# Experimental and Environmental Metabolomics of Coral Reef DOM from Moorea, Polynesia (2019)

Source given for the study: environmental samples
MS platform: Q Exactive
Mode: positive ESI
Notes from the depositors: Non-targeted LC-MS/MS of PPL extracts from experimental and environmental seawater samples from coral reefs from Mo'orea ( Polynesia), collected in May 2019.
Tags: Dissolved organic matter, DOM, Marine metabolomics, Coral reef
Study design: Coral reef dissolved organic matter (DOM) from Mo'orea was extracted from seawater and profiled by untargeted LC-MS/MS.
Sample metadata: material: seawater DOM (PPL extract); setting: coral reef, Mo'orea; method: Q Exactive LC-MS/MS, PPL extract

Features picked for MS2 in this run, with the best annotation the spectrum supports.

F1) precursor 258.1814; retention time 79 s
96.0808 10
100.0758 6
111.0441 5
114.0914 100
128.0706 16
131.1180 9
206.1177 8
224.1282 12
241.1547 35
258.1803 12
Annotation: Likely formula C12H23N3O3 ([M+H]+, ion C12H24N3O3+). Class: Fatty Acyls. (p = 0.97).
Candidates for C12H23N3O3 [M+H]+, with the chance of each: NC(=O)CCCCCNC(=O)CCCCC(N)=O (in silico): 18%; other: 82%
Fragment ions: 96.0808 C6H10N+; 100.0758 C5H10NO+; 111.0441 C6H7O2+; 114.0914 C6H12NO+; 128.0706 C6H10NO2+; 131.1180 C6H15N2O+; 241.1547 C12H21N2O3+; 258.1803 precursor

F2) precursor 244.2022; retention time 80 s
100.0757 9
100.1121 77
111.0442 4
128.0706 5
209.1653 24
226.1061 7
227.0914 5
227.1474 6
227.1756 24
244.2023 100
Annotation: Likely formula C12H25N3O2 ([M+H]+, ion C12H26N3O2+). (p = 0.92).
Candidates for C12H25N3O2 [M+H]+, with the chance of each: N'-(6-aminohexyl)hexanediamide, NCCCCCCNC(=O)CCCCC(N)=O: 52%; other: 48%
Fragment ions: 100.0757 C5H10NO+; 100.1121 C6H14N+; 111.0442 C6H7O2+; 128.0706 C6H10NO2+; 209.1653 C12H21N2O+; 227.1756 C12H23N2O2+; 244.2023 precursor

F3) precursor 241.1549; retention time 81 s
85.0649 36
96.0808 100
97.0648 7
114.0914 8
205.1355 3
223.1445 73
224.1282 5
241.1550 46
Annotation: Ion formula C12H21N2O3+; adduct and structure open. (p = 1.00).
Fragment ions: 85.0649 C5H9O+; 96.0808 C6H10N+; 97.0648 C6H9O+; 114.0914 C6H12NO+; 223.1445 C12H19N2O2+; 224.1282 C12H18NO3+; 241.1550 precursor

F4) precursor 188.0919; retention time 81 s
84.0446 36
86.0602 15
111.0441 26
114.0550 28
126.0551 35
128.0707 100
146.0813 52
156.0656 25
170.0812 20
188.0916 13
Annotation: Ion formula C8H14NO4+; adduct and structure open. Class: Organooxygen compounds. (p = 1.00).
Fragment ions: 84.0446 C4H6NO+; 86.0602 C4H8NO+; 111.0441 C6H7O2+; 114.0550 C5H8NO2+; 126.0551 C6H8NO2+; 128.0707 C6H10NO2+; 146.0813 C6H12NO3+; 156.0656 C7H10NO3+; 170.0812 C8H12NO3+; 188.0916 precursor

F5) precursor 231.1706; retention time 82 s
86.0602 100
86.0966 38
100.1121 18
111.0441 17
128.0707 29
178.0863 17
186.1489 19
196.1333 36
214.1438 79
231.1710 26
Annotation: Likely formula C11H22N2O3 ([M+H]+, ion C11H23N2O3+). (p = 0.79).
Fragment ions: 86.0602 C4H8NO+; 86.0966 C5H12N+; 100.1121 C6H14N+; 111.0441 C6H7O2+; 128.0707 C6H10NO2+; 186.1489 C10H20NO2+; 196.1333 C11H18NO2+; 214.1438 C11H20NO3+; 231.1710 precursor

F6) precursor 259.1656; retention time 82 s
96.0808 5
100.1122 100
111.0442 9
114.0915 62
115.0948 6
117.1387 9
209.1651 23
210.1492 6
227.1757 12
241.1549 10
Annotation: Likely formula C12H22N2O4 ([M+H]+, ion C12H23N2O4+). Class: Fatty Acyls. (p = 0.97).
Fragment ions: 96.0808 C6H10N+; 100.1122 C6H14N+; 111.0442 C6H7O2+; 114.0915 C6H12NO+; 117.1387 C6H17N2+; 241.1549 C12H21N2O3+

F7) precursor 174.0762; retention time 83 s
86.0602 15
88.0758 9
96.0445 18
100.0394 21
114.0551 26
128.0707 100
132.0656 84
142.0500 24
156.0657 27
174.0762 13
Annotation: Likely formula C7H11NO4 ([M+H]+, ion C7H12NO4+). Class: Carboxylic acids and derivatives. (p = 1.00).
Fragment ions: 86.0602 C4H8NO+; 88.0758 C4H10NO+; 96.0445 C5H6NO+; 100.0394 C4H6NO2+; 114.0551 C5H8NO2+; 128.0707 C6H10NO2+; 132.0656 C5H10NO3+; 142.0500 C6H8NO3+; 156.0657 C7H10NO3+; 174.0762 precursor

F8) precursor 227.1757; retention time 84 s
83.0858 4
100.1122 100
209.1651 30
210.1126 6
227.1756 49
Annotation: Ion formula C12H23N2O2+; adduct and structure open. (p = 1.00).
Fragment ions: 100.1122 C6H14N+; 209.1651 C12H21N2O+; 227.1756 precursor

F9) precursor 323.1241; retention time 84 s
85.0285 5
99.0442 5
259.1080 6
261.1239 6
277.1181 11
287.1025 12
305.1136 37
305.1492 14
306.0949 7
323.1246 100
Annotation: Ion formula C15H19N2O6+; adduct and structure open. (p = 0.99).
Fragment ions: 85.0285 C4H5O2+; 99.0442 C5H7O2+; 259.1080 C14H15N2O3+; 261.1239 C14H17N2O3+; 277.1181 C14H17N2O4+; 287.1025 C15H15N2O4+; 305.1136 C15H17N2O5+; 323.1246 precursor

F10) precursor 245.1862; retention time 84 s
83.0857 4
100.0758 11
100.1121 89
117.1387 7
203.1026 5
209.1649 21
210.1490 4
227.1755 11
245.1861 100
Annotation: Likely formula C12H24N2O3 ([M+H]+, ion C12H25N2O3+). (p = 0.98).
Candidates for C12H24N2O3 [M+H]+, with the chance of each: 6-(6-aminohexylamino)-6-oxohexanoic acid, NCCCCCCNC(=O)CCCCC(=O)O (in silico): 22%; other: 78%
Fragment ions: 83.0857 C6H11+; 100.0758 C5H10NO+; 100.1121 C6H14N+; 117.1387 C6H17N2+; 209.1649 C12H21N2O+; 210.1490 C12H20NO2+; 227.1755 C12H23N2O2+; 245.1861 precursor

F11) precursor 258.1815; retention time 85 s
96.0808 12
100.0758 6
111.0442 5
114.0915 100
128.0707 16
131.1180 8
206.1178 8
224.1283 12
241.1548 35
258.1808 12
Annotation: Likely formula C12H23N3O3 ([M+H]+, ion C12H24N3O3+). Class: Fatty Acyls. (p = 0.97).
Candidates for C12H23N3O3 [M+H]+, with the chance of each: NC(=O)CCCCCNC(=O)CCCCC(N)=O (in silico): 18%; other: 82%
Fragment ions: 96.0808 C6H10N+; 100.0758 C5H10NO+; 111.0442 C6H7O2+; 114.0915 C6H12NO+; 128.0707 C6H10NO2+; 131.1180 C6H15N2O+; 241.1548 C12H21N2O3+; 258.1808 precursor

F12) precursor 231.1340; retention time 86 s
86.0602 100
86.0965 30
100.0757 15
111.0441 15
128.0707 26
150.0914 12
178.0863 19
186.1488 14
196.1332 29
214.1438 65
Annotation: Likely formula C10H18N2O4 ([M+H]+, ion C10H19N2O4+). Class: Carboxylic acids and derivatives. (p = 0.97).
Fragment ions: 86.0602 C4H8NO+; 86.0965 C5H12N+; 100.0757 C5H10NO+; 111.0441 C6H7O2+; 128.0707 C6H10NO2+; 150.0914 C9H12NO+; 178.0863 C10H12NO2+

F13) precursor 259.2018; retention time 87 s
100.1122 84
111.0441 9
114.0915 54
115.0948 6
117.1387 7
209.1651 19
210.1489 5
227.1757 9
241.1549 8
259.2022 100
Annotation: Likely formula C13H26N2O3 ([M+H]+, ion C13H27N2O3+). Class: Fatty Acyls. (p = 0.96).
Fragment ions: 100.1122 C6H14N+; 111.0441 C6H7O2+; 114.0915 C6H12NO+; 117.1387 C6H17N2+; 209.1651 C12H21N2O+; 210.1489 C12H20NO2+; 227.1757 C12H23N2O2+; 259.2022 precursor

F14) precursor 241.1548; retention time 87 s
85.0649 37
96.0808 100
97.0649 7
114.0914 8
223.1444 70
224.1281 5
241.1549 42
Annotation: Ion formula C12H21N2O3+; adduct and structure open. (p = 1.00).
Fragment ions: 85.0649 C5H9O+; 96.0808 C6H10N+; 97.0649 C6H9O+; 114.0914 C6H12NO+; 223.1444 C12H19N2O2+; 224.1281 C12H18NO3+; 241.1549 precursor

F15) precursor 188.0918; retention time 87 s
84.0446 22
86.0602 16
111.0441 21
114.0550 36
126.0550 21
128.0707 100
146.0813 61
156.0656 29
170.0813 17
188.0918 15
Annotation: Ion formula C8H14NO4+; adduct and structure open. Class: Organooxygen compounds. (p = 1.00).
Fragment ions: 84.0446 C4H6NO+; 86.0602 C4H8NO+; 111.0441 C6H7O2+; 114.0550 C5H8NO2+; 126.0550 C6H8NO2+; 128.0707 C6H10NO2+; 146.0813 C6H12NO3+; 156.0656 C7H10NO3+; 170.0813 C8H12NO3+; 188.0918 precursor

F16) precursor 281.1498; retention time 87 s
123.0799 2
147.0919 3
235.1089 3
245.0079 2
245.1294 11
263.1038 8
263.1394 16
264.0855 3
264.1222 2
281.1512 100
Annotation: Ion formula C14H21N2O4+; adduct and structure open. (p = 0.95).
Fragment ions: 123.0799 C8H11O+; 147.0919 C9H11N2+; 235.1089 C12H15N2O3+; 245.1294 C14H17N2O2+; 263.1394 C14H19N2O3+; 281.1512 precursor

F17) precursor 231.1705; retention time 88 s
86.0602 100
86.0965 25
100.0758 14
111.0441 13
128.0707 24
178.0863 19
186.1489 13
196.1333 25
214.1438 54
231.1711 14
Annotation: Likely formula C11H22N2O3 ([M+H]+, ion C11H23N2O3+). (p = 0.79).
Fragment ions: 86.0602 C4H8NO+; 86.0965 C5H12N+; 100.0758 C5H10NO+; 111.0441 C6H7O2+; 128.0707 C6H10NO2+; 186.1489 C10H20NO2+; 196.1333 C11H18NO2+; 214.1438 C11H20NO3+; 231.1711 precursor

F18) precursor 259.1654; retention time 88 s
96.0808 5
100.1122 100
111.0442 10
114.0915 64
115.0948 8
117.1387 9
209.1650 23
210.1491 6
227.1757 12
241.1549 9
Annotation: Likely formula C12H22N2O4 ([M+H]+, ion C12H23N2O4+). Class: Fatty Acyls. (p = 0.97).
Fragment ions: 96.0808 C6H10N+; 100.1122 C6H14N+; 111.0442 C6H7O2+; 114.0915 C6H12NO+; 117.1387 C6H17N2+; 241.1549 C12H21N2O3+

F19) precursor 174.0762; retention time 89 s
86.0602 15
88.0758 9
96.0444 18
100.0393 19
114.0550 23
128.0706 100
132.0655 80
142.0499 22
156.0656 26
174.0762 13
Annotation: Likely formula C7H11NO4 ([M+H]+, ion C7H12NO4+). Class: Carboxylic acids and derivatives. (p = 1.00).
Fragment ions: 86.0602 C4H8NO+; 88.0758 C4H10NO+; 96.0444 C5H6NO+; 100.0393 C4H6NO2+; 114.0550 C5H8NO2+; 128.0706 C6H10NO2+; 132.0655 C5H10NO3+; 142.0499 C6H8NO3+; 156.0656 C7H10NO3+; 174.0762 precursor

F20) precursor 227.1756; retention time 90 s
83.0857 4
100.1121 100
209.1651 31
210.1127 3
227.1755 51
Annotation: Ion formula C12H23N2O2+; adduct and structure open. (p = 1.00).
Fragment ions: 83.0857 C6H11+; 100.1121 C6H14N+; 209.1651 C12H21N2O+; 227.1755 precursor

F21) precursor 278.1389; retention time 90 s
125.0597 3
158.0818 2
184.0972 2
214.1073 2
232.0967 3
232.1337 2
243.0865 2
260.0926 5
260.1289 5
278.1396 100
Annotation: Ion formula C15H20NO4+; adduct and structure open. (p = 1.00).
Fragment ions: 125.0597 C7H9O2+; 158.0818 C7H12NO3+; 184.0972 C9H14NO3+; 214.1073 C10H16NO4+; 232.0967 C13H14NO3+; 232.1337 C14H18NO2+; 260.1289 C15H18NO3+; 278.1396 precursor

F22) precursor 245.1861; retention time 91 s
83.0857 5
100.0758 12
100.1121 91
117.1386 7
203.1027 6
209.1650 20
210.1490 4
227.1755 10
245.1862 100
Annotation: Likely formula C12H24N2O3 ([M+H]+, ion C12H25N2O3+). (p = 0.98).
Candidates for C12H24N2O3 [M+H]+, with the chance of each: 6-(6-aminohexylamino)-6-oxohexanoic acid, NCCCCCCNC(=O)CCCCC(=O)O (in silico): 22%; other: 78%
Fragment ions: 83.0857 C6H11+; 100.0758 C5H10NO+; 100.1121 C6H14N+; 117.1386 C6H17N2+; 209.1650 C12H21N2O+; 210.1490 C12H20NO2+; 227.1755 C12H23N2O2+; 245.1862 precursor

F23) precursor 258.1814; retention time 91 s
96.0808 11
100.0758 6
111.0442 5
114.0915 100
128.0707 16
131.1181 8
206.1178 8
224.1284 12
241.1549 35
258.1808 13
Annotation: Likely formula C12H23N3O3 ([M+H]+, ion C12H24N3O3+). Class: Fatty Acyls. (p = 0.97).
Candidates for C12H23N3O3 [M+H]+, with the chance of each: NC(=O)CCCCCNC(=O)CCCCC(N)=O (in silico): 18%; other: 82%
Fragment ions: 96.0808 C6H10N+; 100.0758 C5H10NO+; 111.0442 C6H7O2+; 114.0915 C6H12NO+; 128.0707 C6H10NO2+; 131.1181 C6H15N2O+; 241.1549 C12H21N2O3+; 258.1808 precursor

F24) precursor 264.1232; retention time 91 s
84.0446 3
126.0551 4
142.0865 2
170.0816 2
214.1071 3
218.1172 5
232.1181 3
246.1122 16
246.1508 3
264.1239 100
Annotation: Ion formula C14H18NO4+; adduct and structure open. (p = 0.99).
Fragment ions: 84.0446 C4H6NO+; 126.0551 C6H8NO2+; 142.0865 C7H12NO2+; 170.0816 C8H12NO3+; 214.1071 C10H16NO4+; 218.1172 C13H16NO2+; 246.1122 C14H16NO3+; 264.1239 precursor

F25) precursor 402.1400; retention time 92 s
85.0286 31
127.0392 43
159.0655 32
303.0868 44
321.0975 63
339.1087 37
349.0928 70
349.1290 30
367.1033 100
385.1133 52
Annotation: Likely formula C17H20O10 ([M+NH4]+, ion C17H24NO10+). (p = 0.99).
Fragment ions: 85.0286 C4H5O2+; 127.0392 C6H7O3+; 159.0655 C7H11O4+; 303.0868 C16H15O6+; 321.0975 C16H17O7+; 339.1087 C16H19O8+; 349.0928 C17H17O8+; 367.1033 C17H19O9+; 385.1133 C17H21O10+

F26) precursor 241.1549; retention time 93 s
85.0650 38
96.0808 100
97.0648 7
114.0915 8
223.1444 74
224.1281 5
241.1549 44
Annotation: Ion formula C12H21N2O3+; adduct and structure open. (p = 1.00).
Fragment ions: 85.0650 C5H9O+; 96.0808 C6H10N+; 97.0648 C6H9O+; 114.0915 C6H12NO+; 223.1444 C12H19N2O2+; 224.1281 C12H18NO3+; 241.1549 precursor

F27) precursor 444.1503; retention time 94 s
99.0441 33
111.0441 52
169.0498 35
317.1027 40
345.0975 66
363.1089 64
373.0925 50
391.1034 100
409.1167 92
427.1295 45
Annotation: Likely formula C19H22O11 ([M+NH4]+, ion C19H26NO11+). (p = 0.99).
Fragment ions: 99.0441 C5H7O2+; 111.0441 C6H7O2+; 169.0498 C8H9O4+; 317.1027 C17H17O6+; 345.0975 C18H17O7+; 363.1089 C18H19O8+; 373.0925 C19H17O8+; 391.1034 C19H19O9+

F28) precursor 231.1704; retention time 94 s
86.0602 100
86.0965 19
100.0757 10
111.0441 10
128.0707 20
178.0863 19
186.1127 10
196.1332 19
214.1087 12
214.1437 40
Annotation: Likely formula C11H22N2O3 ([M+H]+, ion C11H23N2O3+). (p = 0.79).
Fragment ions: 86.0602 C4H8NO+; 86.0965 C5H12N+; 100.0757 C5H10NO+; 111.0441 C6H7O2+; 128.0707 C6H10NO2+; 186.1127 C9H16NO3+; 196.1332 C11H18NO2+; 214.1437 C11H20NO3+

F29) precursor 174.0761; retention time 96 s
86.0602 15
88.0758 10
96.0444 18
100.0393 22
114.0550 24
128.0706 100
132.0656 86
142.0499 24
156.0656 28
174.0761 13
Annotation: Ion formula C7H12NO4+; adduct and structure open. Class: Carboxylic acids and derivatives. (p = 1.00).
Fragment ions: 86.0602 C4H8NO+; 88.0758 C4H10NO+; 96.0444 C5H6NO+; 100.0393 C4H6NO2+; 114.0550 C5H8NO2+; 128.0706 C6H10NO2+; 132.0656 C5H10NO3+; 142.0499 C6H8NO3+; 156.0656 C7H10NO3+; 174.0761 precursor

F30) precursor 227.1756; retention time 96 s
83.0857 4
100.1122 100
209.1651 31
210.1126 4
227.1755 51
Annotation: Ion formula C12H23N2O2+; adduct and structure open. (p = 1.00).
Fragment ions: 83.0857 C6H11+; 100.1122 C6H14N+; 209.1651 C12H21N2O+; 227.1755 precursor

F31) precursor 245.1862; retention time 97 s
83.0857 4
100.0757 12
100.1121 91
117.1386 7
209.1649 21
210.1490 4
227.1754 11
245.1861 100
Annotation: Likely formula C12H24N2O3 ([M+H]+, ion C12H25N2O3+). (p = 0.99).
Candidates for C12H24N2O3 [M+H]+, with the chance of each: 6-(6-aminohexylamino)-6-oxohexanoic acid, NCCCCCCNC(=O)CCCCC(=O)O (in silico): 22%; other: 78%
Fragment ions: 83.0857 C6H11+; 100.0757 C5H10NO+; 100.1121 C6H14N+; 117.1386 C6H17N2+; 209.1649 C12H21N2O+; 210.1490 C12H20NO2+; 227.1754 C12H23N2O2+; 245.1861 precursor

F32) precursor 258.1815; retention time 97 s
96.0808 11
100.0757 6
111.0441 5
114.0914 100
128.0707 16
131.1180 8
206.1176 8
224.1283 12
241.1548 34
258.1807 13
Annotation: Likely formula C12H23N3O3 ([M+H]+, ion C12H24N3O3+). Class: Fatty Acyls. (p = 0.97).
Candidates for C12H23N3O3 [M+H]+, with the chance of each: NC(=O)CCCCCNC(=O)CCCCC(N)=O (in silico): 18%; other: 82%
Fragment ions: 96.0808 C6H10N+; 100.0757 C5H10NO+; 111.0441 C6H7O2+; 114.0914 C6H12NO+; 128.0707 C6H10NO2+; 131.1180 C6H15N2O+; 241.1548 C12H21N2O3+; 258.1807 precursor

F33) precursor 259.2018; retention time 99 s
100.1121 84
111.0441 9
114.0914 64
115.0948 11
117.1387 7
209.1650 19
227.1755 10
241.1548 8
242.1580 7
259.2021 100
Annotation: Likely formula C13H26N2O3 ([M+H]+, ion C13H27N2O3+). Class: Fatty Acyls. (p = 0.95).
Fragment ions: 100.1121 C6H14N+; 111.0441 C6H7O2+; 114.0914 C6H12NO+; 117.1387 C6H17N2+; 209.1650 C12H21N2O+; 227.1755 C12H23N2O2+; 259.2021 precursor

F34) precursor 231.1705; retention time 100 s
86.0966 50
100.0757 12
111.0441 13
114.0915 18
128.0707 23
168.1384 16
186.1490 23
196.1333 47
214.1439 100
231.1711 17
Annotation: Likely formula C11H22N2O3 ([M+H]+, ion C11H23N2O3+). Class: Fatty Acyls. (p = 0.72).
Candidates for C11H22N2O3 [M+H]+, with the chance of each: NC(=O)CCCCC(=O)NCCCCCO (in silico): 14%; other: 86%
Fragment ions: 86.0966 C5H12N+; 100.0757 C5H10NO+; 111.0441 C6H7O2+; 114.0915 C6H12NO+; 128.0707 C6H10NO2+; 168.1384 C10H18NO+; 186.1490 C10H20NO2+; 196.1333 C11H18NO2+; 214.1439 C11H20NO3+; 231.1711 precursor

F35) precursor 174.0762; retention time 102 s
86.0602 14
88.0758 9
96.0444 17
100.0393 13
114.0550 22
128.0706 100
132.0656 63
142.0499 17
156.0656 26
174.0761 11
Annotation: Likely formula C7H11NO4 ([M+H]+, ion C7H12NO4+). Class: Carboxylic acids and derivatives. (p = 1.00).
Fragment ions: 86.0602 C4H8NO+; 88.0758 C4H10NO+; 96.0444 C5H6NO+; 100.0393 C4H6NO2+; 114.0550 C5H8NO2+; 128.0706 C6H10NO2+; 132.0656 C5H10NO3+; 142.0499 C6H8NO3+; 156.0656 C7H10NO3+; 174.0761 precursor

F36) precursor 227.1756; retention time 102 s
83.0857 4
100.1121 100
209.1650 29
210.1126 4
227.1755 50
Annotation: Ion formula C12H23N2O2+; adduct and structure open. (p = 1.00).
Fragment ions: 83.0857 C6H11+; 100.1121 C6H14N+; 209.1650 C12H21N2O+; 227.1755 precursor

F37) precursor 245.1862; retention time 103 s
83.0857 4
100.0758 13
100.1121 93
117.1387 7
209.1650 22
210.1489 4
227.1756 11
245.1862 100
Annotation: Likely formula C12H24N2O3 ([M+H]+, ion C12H25N2O3+). (p = 0.99).
Candidates for C12H24N2O3 [M+H]+, with the chance of each: 6-(6-aminohexylamino)-6-oxohexanoic acid, NCCCCCCNC(=O)CCCCC(=O)O (in silico): 22%; other: 78%
Fragment ions: 83.0857 C6H11+; 100.0758 C5H10NO+; 100.1121 C6H14N+; 117.1387 C6H17N2+; 209.1650 C12H21N2O+; 210.1489 C12H20NO2+; 227.1756 C12H23N2O2+; 245.1862 precursor

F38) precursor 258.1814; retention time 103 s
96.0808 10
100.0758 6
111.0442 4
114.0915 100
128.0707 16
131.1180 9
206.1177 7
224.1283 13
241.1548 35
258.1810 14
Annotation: Likely formula C12H23N3O3 ([M+H]+, ion C12H24N3O3+). Class: Fatty Acyls. (p = 0.97).
Candidates for C12H23N3O3 [M+H]+, with the chance of each: NC(=O)CCCCCNC(=O)CCCCC(N)=O (in silico): 18%; other: 82%
Fragment ions: 96.0808 C6H10N+; 100.0758 C5H10NO+; 111.0442 C6H7O2+; 114.0915 C6H12NO+; 128.0707 C6H10NO2+; 131.1180 C6H15N2O+; 241.1548 C12H21N2O3+; 258.1810 precursor
